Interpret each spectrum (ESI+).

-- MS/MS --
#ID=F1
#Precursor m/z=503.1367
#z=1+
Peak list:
54.0442 7
177.0160 45 [C7H6NaO4+]
178.0243 10 [C7H7NaO4+•]
185.0425 9 [C6H10NaO5+]
269.9180 7
340.0765 12 [C13H17NaO9+•]
341.0845 91 [C13H18NaO9+]
503.1349 100 [precursor]
-> C19H28NaO14+; most likely C19H28O14 as [M+Na]+. No structure assigned. Class: Organooxygen compounds. Estimated probability 0.98. Retention time: 0.4 min.
Structure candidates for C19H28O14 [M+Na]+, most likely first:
- COc1cc(O)cc(OC2OC(CO)C(O)C(O)C2O)c1OC1OC(CO)C(O)C(O)C1O (in silico), p=0.11
- COc1c(OC2OC(CO)C(O)C(O)C2O)ccc(OC2OC(CO)C(O)C(O)C2O)c1O (in silico), p=0.04
- COc1cc(OC2OC(CO)C(O)C(O)C2O)cc(O)c1OC1OC(CO)C(O)C(O)C1O (in silico), p=0.04
- other, p=0.81

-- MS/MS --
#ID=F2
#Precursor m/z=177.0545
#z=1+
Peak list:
71.0495 9
91.0542 15 [C7H7+ loss of C3H2O3]
93.0699 15 [C7H9+ loss of C3O3]
103.0543 37 [C8H7+ loss of C2H2O3]
107.0492 22 [C7H7O+ loss of C3H2O2]
117.0334 13 [C8H5O+ loss of C2H4O2]
119.0491 12 [C8H7O+ loss of C2H2O2]
121.0648 78 [C8H9O+ loss of C2O2]
131.0492 70 [C9H7O+ loss of CH2O2]
134.0361 12 [C8H6O2+•]
135.0443 12 [C8H7O2+ loss of C2H2O]
145.0285 16 [C9H5O2+ loss of CH4O]
147.0439 9 [C9H7O2+ loss of CH2O]
149.0598 86 [C9H9O2+ loss of CO]
159.0442 34 [C10H7O2+ loss of H2O]
162.0311 12 [C9H6O3+•]
163.0389 11 [C9H7O3+ loss of CH2]
177.0541 100 [precursor]
-> Ion formula C10H9O3+; adduct and structure open. May be an in-source fragment. Estimated probability 0.99. Retention time: 0.4 min.

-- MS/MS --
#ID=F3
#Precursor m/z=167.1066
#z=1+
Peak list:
79.0544 43 [C6H7+ loss of C4H8O2]
81.0700 42 [C6H9+ loss of C4H6O2]
88.9684 38
93.0699 55 [C7H9+ loss of C3H6O2]
107.0493 31 [C7H7O+ loss of C3H8O]
107.0856 91 [C8H11+ loss of C2H4O2]
109.0649 100 [C7H9O+ loss of C3H6O]
120.0808 37
121.0649 64 [C8H9O+ loss of C2H6O]
121.1012 37 [C9H13+ loss of CH2O2]
123.0441 26 [C7H7O2+ loss of C3H8]
123.0805 33
125.0599 50 [C7H9O2+ loss of C3H6]
125.0961 63
149.0598 50
149.0964 54 [C10H13O+ loss of H2O]
150.0913 33
167.1063 93 [precursor]
-> Formula only (level 4): ion C10H15O2+; adduct uncertain. Retention time: 0.5 min.

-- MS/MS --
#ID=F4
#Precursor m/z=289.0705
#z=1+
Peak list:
111.0444 18 [C6H7O2+]
123.0442 27 [C7H7O2+]
127.0388 23 [C6H7O3+]
135.0441 100 [C8H7O2+]
139.0389 37 [C7H7O3+]
151.0391 21 [C8H7O3+]
163.0399 15 [C9H7O3+]
230.0815 9
271.0597 4 [C15H11O5+ loss of H2O]
-> C15H13O6+; most likely C15H12O6 as [M+H]+. No structure assigned. Estimated probability 0.96. Retention time: 0.6 min.
Structure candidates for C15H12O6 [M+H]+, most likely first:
- 2-(3,4-dihydroxyphenyl)-2H-chromene-3,5,7-triol, OC1=Cc2c(O)cc(O)cc2OC1c1ccc(O)c(O)c1, p=0.12
- Oc1ccc2c(c1)OC1c3c(O)cc(O)cc3OC2C1O, p=0.06
- 2-(2,6-dihydroxyphenyl)-5,7-dihydroxy-4H-chromen-3-one, O=C1Cc2c(O)cc(O)cc2OC1c1c(O)cccc1O, p=0.05
- other, p=0.77

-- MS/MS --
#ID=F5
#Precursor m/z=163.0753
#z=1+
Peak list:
91.0543 5 [C7H7+ loss of C3H4O2]
95.0492 6 [C6H7O+ loss of C4H4O]
105.0336 100 [C7H5O+ loss of C3H6O]
107.0491 5 [C7H7O+ loss of C3H4O]
107.0857 6 [C8H11+ loss of C2O2]
117.0699 5 [C9H9+ loss of CH2O2]
121.0647 5 [C8H9O+ loss of C2H2O]
135.0442 6 [C8H7O2+ loss of C2H4]
135.0805 15 [C9H11O+ loss of CO]
139.9823 7
146.0601 23
163.0754 40 [precursor]
-> Ion formula C10H11O2+; adduct and structure open. Estimated probability 1.00. Retention time: 0.6 min.
Structure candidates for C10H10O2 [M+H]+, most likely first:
- Allyl benzoate, C=CCOC(=O)c1ccccc1, p=0.20
- Benzoylacetone, CC(=O)CC(=O)c1ccccc1, p=0.10
- cyclopropyl benzoate, O=C(OC1CC1)c1ccccc1, p=0.06
- other, p=0.64

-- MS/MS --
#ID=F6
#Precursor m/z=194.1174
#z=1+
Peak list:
56.9653 4
58.0656 12 [C3H8N+]
89.0597 4
105.0700 3 [C8H9+ loss of C3H7NO2]
107.0491 3 [C7H7O+ loss of C4H9NO]
113.9635 3
133.0649 3 [C9H9O+ loss of C2H7NO]
135.0440 43 [C8H7O2+ loss of C3H9N]
135.0800 5 [C9H11O+ loss of C2H5NO]
148.0754 3 [C9H10NO+ loss of C2H6O]
148.1122 4 [C10H14N+ loss of CH2O2]
149.0961 3 [C10H13O+ loss of CH3NO]
165.0550 2
176.0705 6
176.1068 10 [C11H14NO+ loss of H2O]
187.0274 3
188.9240 5
194.1175 100 [precursor]
-> Ion formula C11H16NO2+; adduct and structure open. Estimated probability 0.98. Retention time: 0.6 min.

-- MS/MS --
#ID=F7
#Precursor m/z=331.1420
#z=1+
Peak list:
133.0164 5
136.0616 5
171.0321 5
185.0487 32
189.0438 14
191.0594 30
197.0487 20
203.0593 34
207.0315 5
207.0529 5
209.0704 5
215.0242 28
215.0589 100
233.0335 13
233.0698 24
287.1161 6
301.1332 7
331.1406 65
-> No confident match or formula. Retention time: 0.6 min.

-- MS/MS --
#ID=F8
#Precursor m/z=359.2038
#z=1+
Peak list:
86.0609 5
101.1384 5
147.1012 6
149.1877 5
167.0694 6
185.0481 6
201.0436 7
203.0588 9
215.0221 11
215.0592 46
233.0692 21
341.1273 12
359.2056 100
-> Unknown. Retention time: 0.6 min.

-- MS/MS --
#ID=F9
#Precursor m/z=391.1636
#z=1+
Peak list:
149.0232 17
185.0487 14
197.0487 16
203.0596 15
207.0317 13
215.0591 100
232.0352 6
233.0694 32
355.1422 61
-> Unknown. Retention time: 0.6 min.

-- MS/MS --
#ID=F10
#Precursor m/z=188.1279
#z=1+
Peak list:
56.9652 9
67.0546 37 [C5H7+]
69.0700 6 [C5H9+]
79.0544 7 [C6H7+]
81.0702 29 [C6H9+]
95.0495 6 [C6H7O+ loss of C3H11NO2]
107.0858 7 [C8H11+ loss of CH7NO3]
109.1013 100 [C8H13+ loss of CH5NO3]
124.1121 9 [C8H14N+ loss of CH2O2 + H2O]
125.0964 17
142.1227 46 [C8H16NO+ loss of CH2O2]
143.0856 6
146.9742 7
152.1074 27 [C9H14NO+ loss of 2 H2O]
153.0912 20 [C9H13O2+ loss of H2O + NH3]
170.1175 78 [C9H16NO2+ loss of H2O]
171.0335 6
188.1287 29 [precursor]
-> Ion formula C9H18NO3+; adduct and structure open. Estimated probability 1.00. Retention time: 0.6 min.

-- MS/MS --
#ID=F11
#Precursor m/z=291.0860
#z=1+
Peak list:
123.0440 48 [C7H7O2+]
123.0806 9
139.0389 100 [C7H7O3+]
140.0425 8
147.0444 20 [C9H7O2+]
151.0754 5
155.1067 4
165.0547 20 [C9H9O3+]
205.9893 10
207.0652 11 [C11H11O4+ loss of C4H4O2]
213.1124 8
-> [M+H]+ of C15H14O6. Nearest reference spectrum epicatechin, Oc1cc(O)c2c(c1)OC(c1ccc(O)c(O)c1)C(O)C2; the fit is partial, so an isomer is as likely. Ambiguous: 3`,4,4`,5,7-Pentahydroxyflavan (Oc1cc(O)c2c(c1)OC(c1ccc(O)c(O)c1)CC2O) fits too. Belongs to Phenylpropanoids and polyketides > Flavonoids. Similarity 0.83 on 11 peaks. Retention time: 0.7 min.

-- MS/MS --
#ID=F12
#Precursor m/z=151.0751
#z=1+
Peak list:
67.0546 21 [C5H7+ loss of C4H4O2]
68.9975 12 [C3HO2+ loss of C6H10]
79.0544 16 [C6H7+ loss of C3H4O2]
81.0701 27 [C6H9+ loss of C3H2O2]
91.0542 21 [C7H7+ loss of C2H4O2]
95.0490 23 [C6H7O+ loss of C3H4O]
95.0855 40 [C7H11+ loss of C2O2]
105.0334 14 [C7H5O+ loss of C2H6O]
105.0699 68 [C8H9+ loss of CH2O2]
105.9630 14
106.0368 41
107.9599 39
109.0648 97 [C7H9O+ loss of C2H2O]
123.0443 16 [C7H7O2+ loss of C2H4]
123.0804 52
133.0647 35 [C9H9O+ loss of H2O]
141.0548 16
151.0755 100 [precursor]
-> Ion formula C9H11O2+; adduct and structure open. Estimated probability 1.00. Retention time: 0.7 min.

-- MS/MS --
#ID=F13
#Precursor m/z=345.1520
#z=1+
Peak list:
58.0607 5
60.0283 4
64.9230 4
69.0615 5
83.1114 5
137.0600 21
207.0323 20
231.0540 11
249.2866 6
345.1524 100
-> Not annotated. Retention time: 0.8 min.

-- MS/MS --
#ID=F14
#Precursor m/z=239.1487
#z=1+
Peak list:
89.0598 100 [C4H9O2+]
133.0860 33 [C6H13O3+]
165.0551 5
221.0786 5
-> Ion formula C10H23O6+; adduct and structure open. Class: Organooxygen compounds. May be an in-source fragment. Estimated probability 1.00. Retention time: 0.8 min.

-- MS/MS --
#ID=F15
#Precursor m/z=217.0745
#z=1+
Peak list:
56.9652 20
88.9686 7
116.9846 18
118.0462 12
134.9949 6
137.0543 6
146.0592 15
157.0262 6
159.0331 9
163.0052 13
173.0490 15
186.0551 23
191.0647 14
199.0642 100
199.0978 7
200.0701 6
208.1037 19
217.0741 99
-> Unassigned. Retention time: 0.9 min.

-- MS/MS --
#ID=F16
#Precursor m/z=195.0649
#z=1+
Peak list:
58.0656 19
79.0544 14 [C6H7+]
89.0598 15
107.0492 27 [C7H7O+ loss of C3H4O3]
125.0598 11 [C7H9O2+ loss of C3H2O2]
133.0284 33 [C8H5O2+ loss of C2H6O2]
135.0441 78 [C8H7O2+ loss of C2H4O2]
135.0803 15
136.0473 11
137.0601 11 [C8H9O2+ loss of C2H2O2]
149.0596 22 [C9H9O2+ loss of CH2O2]
150.0312 27 [C8H6O3+•]
151.0390 11 [C8H7O3+ loss of C2H4O]
153.0545 15 [C8H9O3+ loss of C2H2O]
163.0390 14 [C9H7O3+ loss of CH4O]
165.0547 100 [C9H9O3+ loss of CH2O]
177.0545 15 [C10H9O3+ loss of H2O]
195.0648 22 [precursor]
-> Ion formula C10H11O4+; adduct and structure open. Estimated probability 1.00. Retention time: 0.9 min.

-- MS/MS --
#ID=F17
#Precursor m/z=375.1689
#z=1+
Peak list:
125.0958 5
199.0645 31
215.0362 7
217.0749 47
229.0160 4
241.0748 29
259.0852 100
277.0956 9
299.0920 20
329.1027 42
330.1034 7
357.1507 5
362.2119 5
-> Unknown. Retention time: 0.9 min.

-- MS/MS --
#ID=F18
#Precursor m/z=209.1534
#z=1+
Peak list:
71.0493 38 [C4H7O+]
93.0700 23 [C7H9+]
99.0440 31 [C5H7O2+]
107.0854 19 [C8H11+]
109.0644 24 [C7H9O+]
121.1011 16 [C9H13+ loss of C4H8O2]
123.0805 67
131.0854 17 [C10H11+ loss of C3H10O2]
133.1012 28 [C10H13+ loss of C3H8O2]
149.0599 18
149.0962 28 [C10H13O+ loss of C3H8O]
151.0754 19 [C9H11O2+ loss of C4H10]
151.1120 100 [C10H15O+ loss of C3H6O]
173.1326 15 [C13H17+ loss of 2 H2O]
177.0549 23
191.1429 27 [C13H19O+ loss of H2O]
192.1021 18
209.1538 48 [precursor]
-> Ion formula C13H21O2+; adduct and structure open. Estimated probability 1.00. Retention time: 1.0 min.

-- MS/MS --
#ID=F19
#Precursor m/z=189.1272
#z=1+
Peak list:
69.0701 4 [C5H9+]
105.0698 30 [C8H9+ loss of C5H8O]
119.0855 16 [C9H11+ loss of C4H6O]
130.1229 19
131.0856 9 [C10H11+ loss of C3H6O]
143.0853 11 [C11H11+ loss of C2H6O]
145.1015 17 [C11H13+ loss of C2H4O]
146.1093 6
147.0805 7 [C10H11O+ loss of C3H6]
147.1169 100 [C11H15+ loss of C2H2O]
148.1203 4
156.0933 22 [C12H12+•]
161.0962 7 [C11H13O+ loss of C2H4]
171.1168 56 [C13H15+ loss of H2O]
189.1273 73 [precursor]
-> Ion formula C13H17O+; adduct and structure open. Estimated probability 1.00. Retention time: 1.0 min.

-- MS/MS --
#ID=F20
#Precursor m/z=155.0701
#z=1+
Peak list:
56.9652 5
71.0494 5 [C4H7O+ loss of C4H4O2]
72.9374 20
90.9477 7
95.0491 33 [C6H7O+ loss of C2H4O2]
95.0856 9
97.0648 17 [C6H9O+ loss of C2H2O2]
99.0441 16 [C5H7O2+ loss of C3H4O]
109.0648 11 [C7H9O+ loss of CH2O2]
109.1012 5
111.0440 5 [C6H7O2+ loss of C2H4O]
113.9637 28
123.0440 16 [C7H7O2+ loss of CH4O]
125.0233 8 [C6H5O3+ loss of C2H6]
131.9742 17
137.0961 5
140.0468 100 [C7H8O3+•]
155.0703 10 [precursor]
-> C8H11O3+; most likely C8H10O3 as [M+H]+. No structure assigned. Class: Phenols. Estimated probability 0.96. Retention time: 1.1 min.
Structure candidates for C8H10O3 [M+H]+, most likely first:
- Syringol, COc1cccc(OC)c1O, p=0.35
- 2,5-Dimethoxyphenol, COc1ccc(OC)c(O)c1, p=0.06
- 2,4-Dimethoxyphenol, COc1ccc(O)c(OC)c1, p=0.04
- other, p=0.55

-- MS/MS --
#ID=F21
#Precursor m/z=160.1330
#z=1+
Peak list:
55.0548 4 [C4H7+]
56.0499 11 [C3H6N+]
56.9652 4
60.0448 29 [C2H6NO+]
71.0858 27 [C5H11+ loss of C3H7NO2]
72.9372 15
86.0601 10 [C4H8NO+ loss of C4H10O]
99.0803 13 [C6H11O+ loss of C2H7NO]
100.1122 8 [C6H14N+ loss of C2H4O2]
105.0699 22
113.9637 62
114.1277 36 [C7H16N+ loss of CH2O2]
130.1227 100 [C7H16NO+ loss of CH2O]
131.0855 4
131.9741 37
133.1011 8
142.1227 62 [C8H16NO+ loss of H2O]
160.1331 47 [precursor]
-> Ion formula C8H18NO2+; adduct and structure open. Estimated probability 1.00. Retention time: 1.2 min.

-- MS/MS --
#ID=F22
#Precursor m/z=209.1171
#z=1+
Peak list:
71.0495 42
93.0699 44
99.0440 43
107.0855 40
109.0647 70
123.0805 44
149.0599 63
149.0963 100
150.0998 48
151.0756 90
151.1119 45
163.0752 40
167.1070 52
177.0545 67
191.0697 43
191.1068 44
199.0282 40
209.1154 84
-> Unassigned. Retention time: 1.3 min.

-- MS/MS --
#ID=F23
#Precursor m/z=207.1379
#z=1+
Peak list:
93.0698 11 [C7H9+]
95.0492 9 [C6H7O+]
105.0701 13 [C8H9+]
107.0857 16 [C8H11+]
109.0648 9 [C7H9O+ loss of C6H10O]
119.0857 15 [C9H11+ loss of C4H8O2]
121.1010 12 [C9H13+ loss of C4H6O2]
123.0802 8
131.0855 12 [C10H11+ loss of C3H8O2]
133.1009 8 [C10H13+ loss of C3H6O2]
137.0599 16 [C8H9O2+ loss of C5H10]
147.0803 8 [C10H11O+ loss of C3H8O]
147.1165 10 [C11H15+ loss of C2H4O2]
149.0963 96 [C10H13O+ loss of C3H6O]
161.0959 11 [C11H13O+ loss of C2H6O]
165.1277 20 [C11H17O+ loss of C2H2O]
189.1277 14 [C13H17O+ loss of H2O]
207.1380 100 [precursor]
-> Ion formula C13H19O2+; adduct and structure open. Estimated probability 1.00. Retention time: 1.3 min.

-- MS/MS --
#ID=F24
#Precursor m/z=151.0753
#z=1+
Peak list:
67.0546 6 [C5H7+ loss of C4H4O2]
79.0545 6 [C6H7+ loss of C3H4O2]
81.0700 7 [C6H9+ loss of C3H2O2]
93.0698 4 [C7H9+ loss of C2H2O2]
95.0491 9 [C6H7O+ loss of C3H4O]
95.0856 15 [C7H11+ loss of C2O2]
105.0699 26 [C8H9+ loss of CH2O2]
106.0369 12
107.9600 13
109.0649 16 [C7H9O+ loss of C2H2O]
123.0805 100
124.0839 4
133.0647 8 [C9H9O+ loss of H2O]
151.0756 21 [precursor]
-> Ion formula C9H11O2+; adduct and structure open. Estimated probability 1.00. Retention time: 1.4 min.
Structure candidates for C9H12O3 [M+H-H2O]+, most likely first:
- 4-(cyclopenten-1-yl)-4-oxobutanoic acid, O=C(O)CCC(=O)C1=CCCC1, p=0.12
- 3-(4-oxocyclohex-2-en-1-yl)propanoic acid, O=C(O)CCC1C=CC(=O)CC1, p=0.08
- other, p=0.80

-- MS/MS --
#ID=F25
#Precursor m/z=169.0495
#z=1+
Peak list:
81.0337 5 [C5H5O+ loss of C3H4O3]
81.0701 5 [C6H9+ loss of C2O4]
95.0855 11
97.0648 17 [C6H9O+ loss of C2O3]
99.0077 6 [C4H3O3+ loss of C4H6O]
109.0285 33 [C6H5O2+ loss of C2H4O2]
109.0650 5
111.0077 5 [C5H3O3+ loss of C3H6O]
111.0441 7 [C6H7O2+ loss of C2H2O2]
113.0597 7 [C6H9O2+ loss of C2O2]
123.0805 38
125.0598 32 [C7H9O2+ loss of CO2]
126.0312 22 [C6H6O3+•]
141.0547 100 [C7H9O3+ loss of CO]
143.0704 10
151.0755 9
154.0262 7
169.0497 48 [precursor]
-> C8H9O4+; most likely C8H8O4 as [M+H]+. No structure assigned. Estimated probability 0.95. Retention time: 1.4 min.
Structure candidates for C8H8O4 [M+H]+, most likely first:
- 2,6-Dimethoxyquinone, COC1=CC(=O)C=C(OC)C1=O, p=0.18
- 2,5-Dimethoxy-1,4-benzoquinone, COC1=CC(=O)C(OC)=CC1=O, p=0.14
- 4,5-dimethoxycyclohexa-3,5-diene-1,2-dione, COC1=CC(=O)C(=O)C=C1OC, p=0.05
- 3,5-dimethoxycyclohexa-3,5-diene-1,2-dione, COC1=CC(=O)C(=O)C(OC)=C1, p=0.04
- other, p=0.59

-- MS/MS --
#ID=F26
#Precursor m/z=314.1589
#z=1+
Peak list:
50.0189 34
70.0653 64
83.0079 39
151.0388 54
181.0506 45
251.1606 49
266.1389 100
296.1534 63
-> Not annotated. Retention time: 1.5 min.

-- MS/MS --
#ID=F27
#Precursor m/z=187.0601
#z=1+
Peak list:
56.9653 5
85.0285 12 [C4H5O2+]
90.9479 9
109.0284 8 [C6H5O2+ loss of C2H6O3]
114.0552 11
127.0390 65 [C6H7O3+ loss of C2H4O2]
141.0548 17 [C7H9O3+ loss of CH2O2]
155.0341 100 [C7H7O4+ loss of CH4O]
159.0808 4
-> C8H11O5+; most likely C8H10O5 as [M+H]+. No structure assigned. Estimated probability 0.91. Retention time: 1.6 min.
Structure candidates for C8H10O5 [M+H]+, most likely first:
- 5,6-dimethoxybenzene-1,2,4-triol, COc1c(O)cc(O)c(O)c1OC, p=0.08
- 3,6-dimethoxybenzene-1,2,4-triol, COc1cc(O)c(OC)c(O)c1O (in silico), p=0.07
- 2,4-dimethoxybenzene-1,3,5-triol, COc1c(O)cc(O)c(OC)c1O, p=0.04
- 4R-Talactone B, COC(=O)CC1=C(O)C(=O)OC1C, p=0.04
- other, p=0.77

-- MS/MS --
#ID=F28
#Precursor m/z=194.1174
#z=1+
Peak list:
56.9652 8
58.0657 13
93.0698 3 [C7H9+]
105.0701 4 [C8H9+ loss of C3H7NO2]
107.0491 5 [C7H7O+ loss of C4H9NO]
107.0858 3 [C8H11+ loss of C3H5NO2]
135.0441 61 [C8H7O2+ loss of C3H9N]
135.0807 12 [C9H11O+ loss of C2H5NO]
138.0661 3
149.0965 7 [C10H13O+ loss of CH3NO]
188.9243 8
189.0437 5
194.1175 100 [precursor]
-> Ion formula C11H16NO2+; adduct and structure open. Estimated probability 1.00. Retention time: 1.6 min.

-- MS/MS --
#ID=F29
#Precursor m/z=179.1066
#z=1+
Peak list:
71.0495 65 [C4H7O+]
91.0544 36 [C7H7+ loss of C4H8O2]
95.0491 23 [C6H7O+ loss of C5H8O]
105.0700 41 [C8H9+ loss of C3H6O2]
107.0493 70 [C7H7O+ loss of C4H8O]
109.0649 25 [C7H9O+ loss of C4H6O]
119.0492 43 [C8H7O+ loss of C3H8O]
119.0857 38 [C9H11+ loss of C2H4O2]
133.0649 27 [C9H9O+ loss of C2H6O]
133.1013 81 [C10H13+ loss of CH2O2]
135.0807 22 [C9H11O+ loss of C2H4O]
137.0960 32 [C9H13O+ loss of C2H2O]
143.0856 23 [C11H11+ loss of 2 H2O]
147.0442 46
151.0750 22 [C9H11O2+ loss of C2H4]
151.1118 34 [C10H15O+ loss of CO]
161.0962 79 [C11H13O+ loss of H2O]
179.1068 100 [precursor]
-> C11H15O2+; most likely C11H14O2 as [M+H]+. No structure assigned. Estimated probability 0.74. Retention time: 1.6 min.
Structure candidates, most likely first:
- Loliolide, CC1(C)CC(O)CC2(C)OC(=O)C=C12 as [M+H-H2O]+, p=0.19
- 4a,7-dimethyl-6,8a-dihydro-5H-chromen-2-one, CC1=CC2OC(=O)C=CC2(C)CC1 as [M+H]+, p=0.04
- other, p=0.77

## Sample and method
Instrument: Q Exactive
Run type: blank
Method: C18 RP-UHPLC Q Exactive positive
Data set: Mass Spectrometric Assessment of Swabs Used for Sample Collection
